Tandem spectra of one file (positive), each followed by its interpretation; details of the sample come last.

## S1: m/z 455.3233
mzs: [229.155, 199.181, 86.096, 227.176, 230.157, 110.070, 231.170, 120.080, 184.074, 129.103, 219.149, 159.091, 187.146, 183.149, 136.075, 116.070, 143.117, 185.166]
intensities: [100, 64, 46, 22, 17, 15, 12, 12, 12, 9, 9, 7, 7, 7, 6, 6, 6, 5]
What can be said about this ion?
Composition C23H43N4O5+; not identified further. tR 4.3 min.
Fragment ions: 86.096 = C5H12N+; 110.070 = C5H8N3+; 116.070 = C5H10NO2+; 120.080 = C8H10N+; 129.103 = C6H13N2O+; 136.075 = C8H10NO+; 143.117 = C7H15N2O+; 159.091 = C10H11N2+; 183.149 = C10H19N2O+; 199.181 = C11H23N2O+; 219.149 = C13H19N2O+; 227.176 = C12H23N2O2+; 229.155 = C11H21N2O3+; 231.170 = C11H23N2O3+

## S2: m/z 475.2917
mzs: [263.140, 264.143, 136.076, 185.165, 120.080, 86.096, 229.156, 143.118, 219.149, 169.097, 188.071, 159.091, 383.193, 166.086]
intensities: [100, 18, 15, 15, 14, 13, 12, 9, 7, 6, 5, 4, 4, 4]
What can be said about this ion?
Ion C25H39N4O5+, likely [M+H]+ of C25H38N4O5; structure open. tR 4.3 min.
Fragment ions: 86.096 = C5H12N+; 120.080 = C8H10N+; 136.076 = C8H10NO+; 143.118 = C7H15N2O+; 159.091 = C10H11N2+; 166.086 = C9H12NO2+; 169.097 = C8H13N2O2+; 185.165 = C10H21N2O+; 188.071 = C11H10NO2+; 219.149 = C13H19N2O+; 229.156 = C14H19N3+•; 263.140 = C14H19N2O3+; 383.193 = C22H27N2O4+ (loss of C3H12N2O)

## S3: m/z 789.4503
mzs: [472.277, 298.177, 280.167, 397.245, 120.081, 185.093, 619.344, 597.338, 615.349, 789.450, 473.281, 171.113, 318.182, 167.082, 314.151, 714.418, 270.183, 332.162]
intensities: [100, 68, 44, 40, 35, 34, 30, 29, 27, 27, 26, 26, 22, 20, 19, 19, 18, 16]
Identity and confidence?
Ion C38H61N8O10+, likely [M+H]+ of C38H60N8O10; structure open. Class: Polypeptides. tR 4.4 min.
Fragment ions: 120.081 = C8H10N+; 167.082 = C8H11N2O2+; 171.113 = C8H15N2O2+; 185.093 = C8H13N2O3+; 298.177 = C15H20N7+; 472.277 = C21H38N5O7+; 714.418 = C36H56N7O8+ (loss of C2H5NO2); 789.450 = C38H61N8O10+ precursor

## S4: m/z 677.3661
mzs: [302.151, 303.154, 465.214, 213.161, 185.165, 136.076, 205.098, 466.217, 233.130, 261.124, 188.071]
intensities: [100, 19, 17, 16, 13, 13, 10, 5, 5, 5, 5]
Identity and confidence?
Ion C36H49N6O7+, likely [M+H]+ of C36H48N6O7; structure open. tR 4.4 min.
Fragment ions: 136.076 = C8H10NO+; 185.165 = C10H21N2O+; 188.071 = C11H10NO2+; 205.098 = C11H13N2O2+; 261.124 = C14H17N2O3+; 465.214 = C25H29N4O5+
Candidates for C36H48N6O7 [M+H]+, with the chance of each: CCC(C)C(N)C(=O)NC(C(=O)NC(Cc1ccc(O)cc1)C(=O)N1CCCC1C(=O)NC(Cc1c[nH]c2ccccc12)C(=O)O)C(C)C: 20%; CCC(C)C(NC(=O)C(N)C(C)C)C(=O)NC(Cc1ccc(O)cc1)C(=O)N1CCCC1C(=O)NC(Cc1c[nH]c2ccccc12)C(=O)O (in silico): 13%; none of these: 67%

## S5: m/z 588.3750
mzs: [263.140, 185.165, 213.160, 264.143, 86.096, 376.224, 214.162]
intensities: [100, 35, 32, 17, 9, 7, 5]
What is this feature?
Ion C31H50N5O6+, likely [M+H]+ of C31H49N5O6; structure open. tR 4.6 min.
Fragment ions: 86.096 = C5H12N+; 185.165 = C10H21N2O+; 213.160 = C11H21N2O2+; 263.140 = C14H19N2O3+
Candidates for C31H49N5O6 [M+H]+, with the chance of each: CCC(C)C(NC(=O)C(N)C(C)C)C(=O)NC(C(=O)N1CCCC1C(=O)NC(Cc1ccccc1)C(=O)O)C(C)CC (in silico): 11%; none of these: 89%

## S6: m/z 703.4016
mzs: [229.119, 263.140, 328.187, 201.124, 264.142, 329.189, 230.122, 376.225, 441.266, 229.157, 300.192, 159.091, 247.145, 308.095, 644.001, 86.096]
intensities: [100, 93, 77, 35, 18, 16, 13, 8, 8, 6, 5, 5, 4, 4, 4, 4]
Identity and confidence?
Ion C35H55N6O9+, likely [M+H]+ of C35H54N6O9; structure open. tR 4.7 min.
Fragment ions: 86.096 = C5H12N+; 159.091 = C10H11N2+; 229.157 = C16H21O+; 263.140 = C14H19N2O3+; 376.225 = C25H30NO2+; 441.266 = C16H37N6O8+

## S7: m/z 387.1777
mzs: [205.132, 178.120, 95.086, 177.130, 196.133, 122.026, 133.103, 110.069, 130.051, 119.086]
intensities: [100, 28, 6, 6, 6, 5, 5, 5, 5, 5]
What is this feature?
Unknown. tR 4.8 min.

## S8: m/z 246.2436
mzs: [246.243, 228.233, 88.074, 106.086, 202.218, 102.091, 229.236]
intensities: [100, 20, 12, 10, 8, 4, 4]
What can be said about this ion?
Composition C14H32NO2+; not identified further. tR 4.9 min.
Fragment ions: 228.233 = C14H30NO+ (loss of H2O); 246.243 = C14H32NO2+ precursor

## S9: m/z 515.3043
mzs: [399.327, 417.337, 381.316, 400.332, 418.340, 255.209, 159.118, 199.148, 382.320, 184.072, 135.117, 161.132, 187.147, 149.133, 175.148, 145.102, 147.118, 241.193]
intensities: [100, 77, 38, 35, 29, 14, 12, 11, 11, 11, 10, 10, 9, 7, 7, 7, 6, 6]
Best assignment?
Composition C27H47O7S+; not identified further. tR 5.7 min.
Fragment ions: 135.117 = C10H15+; 145.102 = C11H13+; 161.132 = C12H17+; 175.148 = C13H19+; 184.072 = C9H12O4+•; 187.147 = C14H19+; 199.148 = C15H19+; 241.193 = C18H25+; 255.209 = C19H27+; 381.316 = C24H45OS+ (loss of C3H2O6); 399.327 = C24H47O2S+ (loss of C3O5); 417.337 = C27H45O3+ (loss of H2O4S)

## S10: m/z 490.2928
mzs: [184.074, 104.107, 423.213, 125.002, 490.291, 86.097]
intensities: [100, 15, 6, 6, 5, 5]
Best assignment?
LPC 16:3, C24H44NO7P, [M+H]+; lysophosphatidylcholine by its class-specific fragments. tR 5.8 min.
Fragment ions: 104.107 = C5H14NO+; 184.074 = C5H15NO4P+; 490.291 = C24H45NO7P+ precursor

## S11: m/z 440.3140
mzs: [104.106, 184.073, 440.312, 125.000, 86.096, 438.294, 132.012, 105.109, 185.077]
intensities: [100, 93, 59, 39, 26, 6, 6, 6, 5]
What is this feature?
Ion C21H47NO6P+, likely [M+H]+ of C21H46NO6P; structure open. tR 5.9 min.
Fragment ions: 86.096 = C5H12N+; 104.106 = C5H14NO+; 125.000 = C2H6O4P+; 184.073 = C5H15NO4P+; 440.312 = C21H47NO6P+ precursor

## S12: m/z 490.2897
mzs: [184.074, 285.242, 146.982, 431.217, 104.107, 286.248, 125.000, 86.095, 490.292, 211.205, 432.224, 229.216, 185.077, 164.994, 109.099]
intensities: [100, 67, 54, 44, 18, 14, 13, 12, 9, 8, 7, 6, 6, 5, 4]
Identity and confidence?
C22H46NO7P, [M+Na]+: LPC 14:0 or an isomer (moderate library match). Branching and the place of the chain on the backbone are not determined. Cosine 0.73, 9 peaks. tR 5.9 min.
Fragment ions: 104.107 = C5H14NO+; 146.982 = C2H5NaO4P+; 285.242 = C17H33O3+; 431.217 = C19H37NaO7P+ (loss of C3H9N); 490.292 = C22H46NNaO7P+ precursor

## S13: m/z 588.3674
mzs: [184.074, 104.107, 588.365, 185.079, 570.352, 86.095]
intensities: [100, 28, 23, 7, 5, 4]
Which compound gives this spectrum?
[M+H]+ of PC 22:3, C30H54NO8P. tR 5.9 min.
Fragment ions: 104.107 = C5H14NO+; 184.074 = C12H10NO+; 570.352 = C30H53NO7P+ (loss of H2O); 588.365 = C30H55NO8P+ precursor

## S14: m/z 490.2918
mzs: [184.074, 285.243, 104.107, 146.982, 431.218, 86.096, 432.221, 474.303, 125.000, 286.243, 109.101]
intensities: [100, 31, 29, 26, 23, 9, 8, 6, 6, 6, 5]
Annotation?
Tentative: LPC 14:0 (C22H46NO7P, [M+Na]+). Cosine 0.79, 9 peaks. tR 5.9 min.
Fragment ions: 86.096 = C5H12N+; 104.107 = C5H14NO+; 109.101 = C8H13+; 146.982 = C2H5NaO4P+; 285.243 = C17H33O3+; 431.218 = C19H37NaO7P+ (loss of C3H9N)

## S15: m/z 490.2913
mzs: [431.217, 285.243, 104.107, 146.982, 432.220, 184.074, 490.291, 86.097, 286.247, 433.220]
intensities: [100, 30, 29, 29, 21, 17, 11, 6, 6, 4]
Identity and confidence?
Level 3: C22H46NO7P | [M+Na]+ | LPC 14:0 or isomer. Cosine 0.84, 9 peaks. tR 5.9 min.
Fragment ions: 86.097 = C5H12N+; 104.107 = C5H14NO+; 146.982 = C2H5NaO4P+; 285.243 = C17H33O3+; 431.217 = C19H37NaO7P+ (loss of C3H9N); 490.291 = C22H46NNaO7P+ precursor

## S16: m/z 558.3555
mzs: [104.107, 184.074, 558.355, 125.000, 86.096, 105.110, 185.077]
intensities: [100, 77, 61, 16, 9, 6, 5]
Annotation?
Level 3: LPC 21:4 | C29H52NO7P | [M+H]+. The chain is known only by its carbons and double bonds. tR 6.0 min.
Fragment ions: 86.096 = C5H12N+; 104.107 = C5H14NO+; 125.000 = C2H6O4P+; 184.074 = C5H15NO4P+; 558.355 = C29H53NO7P+ precursor

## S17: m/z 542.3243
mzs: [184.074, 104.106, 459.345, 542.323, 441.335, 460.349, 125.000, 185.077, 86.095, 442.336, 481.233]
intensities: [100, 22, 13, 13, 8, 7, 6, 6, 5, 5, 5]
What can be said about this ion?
lysophosphatidylcholine; LPC 20:5; C28H48NO7P; [M+H]+. tR 6.1 min.
Fragment ions: 86.095 = C5H12N+; 104.106 = C5H14NO+; 125.000 = C2H6O4P+; 184.074 = C5H15NO4P+; 542.323 = C28H49NO7P+ precursor

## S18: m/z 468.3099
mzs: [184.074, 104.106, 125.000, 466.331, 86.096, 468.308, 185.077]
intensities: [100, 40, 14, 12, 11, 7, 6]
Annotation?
Lipid: LPC 14:0 (C22H46NO7P, [M+H]+). Branching and the place of the chain on the backbone are not determined. tR 6.1 min.
Fragment ions: 86.096 = C5H12N+; 104.106 = C5H14NO+; 125.000 = C2H6O4P+; 184.074 = C5H15NO4P+; 468.308 = C22H47NO7P+ precursor

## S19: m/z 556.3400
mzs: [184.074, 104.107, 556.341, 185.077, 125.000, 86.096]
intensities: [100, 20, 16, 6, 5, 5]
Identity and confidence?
[M+H]+ of LPC 21:5, C29H50NO7P (rule-based lipid annotation). tR 6.3 min.
Fragment ions: 86.096 = C5H12N+; 104.107 = C5H14NO+; 125.000 = C2H6O4P+; 184.074 = C5H15NO4P+; 556.341 = C29H51NO7P+ precursor

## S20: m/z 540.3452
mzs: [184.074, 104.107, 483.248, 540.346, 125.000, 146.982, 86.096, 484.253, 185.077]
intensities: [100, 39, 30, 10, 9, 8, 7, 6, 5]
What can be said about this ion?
Composition C29H51NO6P+; not identified further. tR 6.3 min.
Fragment ions: 86.096 = C5H12N+; 104.107 = C5H14NO+; 125.000 = C2H6O4P+; 184.074 = C5H15NO4P+; 540.346 = C29H51NO6P+ precursor

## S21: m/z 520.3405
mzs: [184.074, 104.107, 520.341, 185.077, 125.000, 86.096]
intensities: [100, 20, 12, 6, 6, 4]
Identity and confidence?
Lipid: LPC 18:2 (C26H50NO7P, [M+H]+). tR 6.3 min.
Fragment ions: 86.096 = C5H12N+; 104.107 = C5H14NO+; 125.000 = C2H6O4P+; 184.074 = C5H15NO4P+; 520.341 = C26H51NO7P+ precursor

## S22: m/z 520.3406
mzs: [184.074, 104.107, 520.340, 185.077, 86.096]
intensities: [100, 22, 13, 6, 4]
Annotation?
Level 3: LPC 18:2 | C26H50NO7P | [M+H]+. tR 6.3 min.
Fragment ions: 86.096 = C5H12N+; 104.107 = C5H14NO+; 184.074 = C5H15NO4P+; 520.340 = C26H51NO7P+ precursor

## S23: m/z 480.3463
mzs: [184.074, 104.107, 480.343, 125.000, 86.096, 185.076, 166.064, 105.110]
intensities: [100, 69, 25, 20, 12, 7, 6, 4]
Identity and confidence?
Composition C24H51NO6P+; not identified further. tR 6.4 min.
Fragment ions: 86.096 = C5H12N+; 104.107 = C5H14NO+; 125.000 = C2H6O4P+; 184.074 = C5H15NO4P+

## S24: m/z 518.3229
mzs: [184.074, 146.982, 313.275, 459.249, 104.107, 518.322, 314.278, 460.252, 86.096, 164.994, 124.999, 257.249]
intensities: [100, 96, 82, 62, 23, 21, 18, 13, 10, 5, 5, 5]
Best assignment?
Composition C24H50NNaO7P+; not identified further. tR 6.4 min.
Fragment ions: 86.096 = C5H12N+; 104.107 = C5H14NO+; 146.982 = C2H5NaO4P+; 459.249 = C21H41NaO7P+ (loss of C3H9N); 518.322 = C24H50NNaO7P+ precursor

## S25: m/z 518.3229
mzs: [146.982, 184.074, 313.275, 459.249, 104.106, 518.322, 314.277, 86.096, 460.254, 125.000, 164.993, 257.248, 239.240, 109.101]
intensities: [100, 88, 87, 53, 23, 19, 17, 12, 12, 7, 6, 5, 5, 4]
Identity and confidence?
Level 3: C24H50NO7P | [M+Na]+ | LPC 16:0 or isomer. tR 6.4 min.
Fragment ions: 86.096 = C5H12N+; 104.106 = C5H14NO+; 109.101 = C8H13+; 146.982 = C2H5NaO4P+; 313.275 = C19H37O3+; 459.249 = C21H41NaO7P+ (loss of C3H9N); 518.322 = C24H50NNaO7P+ precursor

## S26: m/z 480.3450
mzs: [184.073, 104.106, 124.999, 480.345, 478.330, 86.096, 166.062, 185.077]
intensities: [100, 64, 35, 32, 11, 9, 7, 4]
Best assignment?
Ion C24H51NO6P+, likely [M+H]+ of C24H50NO6P; structure open. tR 6.5 min.
Fragment ions: 86.096 = C5H12N+; 104.106 = C5H14NO+; 124.999 = C2H6O4P+; 166.062 = C5H13NO3P+; 184.073 = C5H15NO4P+; 480.345 = C24H51NO6P+ precursor

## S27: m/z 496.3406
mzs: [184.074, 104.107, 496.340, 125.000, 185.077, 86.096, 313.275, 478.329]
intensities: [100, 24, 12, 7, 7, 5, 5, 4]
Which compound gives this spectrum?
LPC 16:0, C24H50NO7P, [M+H]+; lysophosphatidylcholine by its class-specific fragments. The spectrum gives chain length, not branching or attachment site. tR 6.5 min.
Fragment ions: 86.096 = C5H12N+; 104.107 = C5H14NO+; 125.000 = C2H6O4P+; 184.074 = C5H15NO4P+; 313.275 = C19H37O3+ (loss of C5H14NO4P); 478.329 = C24H49NO6P+ (loss of H2O); 496.340 = C24H51NO7P+ precursor

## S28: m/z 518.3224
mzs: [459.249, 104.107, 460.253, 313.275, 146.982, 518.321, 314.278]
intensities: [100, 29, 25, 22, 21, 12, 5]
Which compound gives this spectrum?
Tentative: LPC 16:0 (C24H50NO7P, [M+Na]+). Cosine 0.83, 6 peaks. tR 6.5 min.
Fragment ions: 104.107 = C5H14NO+; 146.982 = C2H5NaO4P+; 459.249 = C21H41NaO7P+ (loss of C3H9N); 518.321 = C24H50NNaO7P+ precursor

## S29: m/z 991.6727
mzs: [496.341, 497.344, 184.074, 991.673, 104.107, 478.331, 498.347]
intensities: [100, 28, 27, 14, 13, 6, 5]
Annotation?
Composition C48H101N2O14P2+; not identified further. tR 6.5 min.
Fragment ions: 104.107 = C5H14NO+; 184.074 = C12H10NO+; 991.673 = C48H101N2O14P2+ precursor

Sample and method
Sample origin: Kyphosus hawaiiensis
Acquired on: maXis
Preparation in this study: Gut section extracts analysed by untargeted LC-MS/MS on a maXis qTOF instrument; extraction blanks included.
Sample metadata: treatment: wild diet; material: pyloric caeca; setting: wild-caught
Dataset: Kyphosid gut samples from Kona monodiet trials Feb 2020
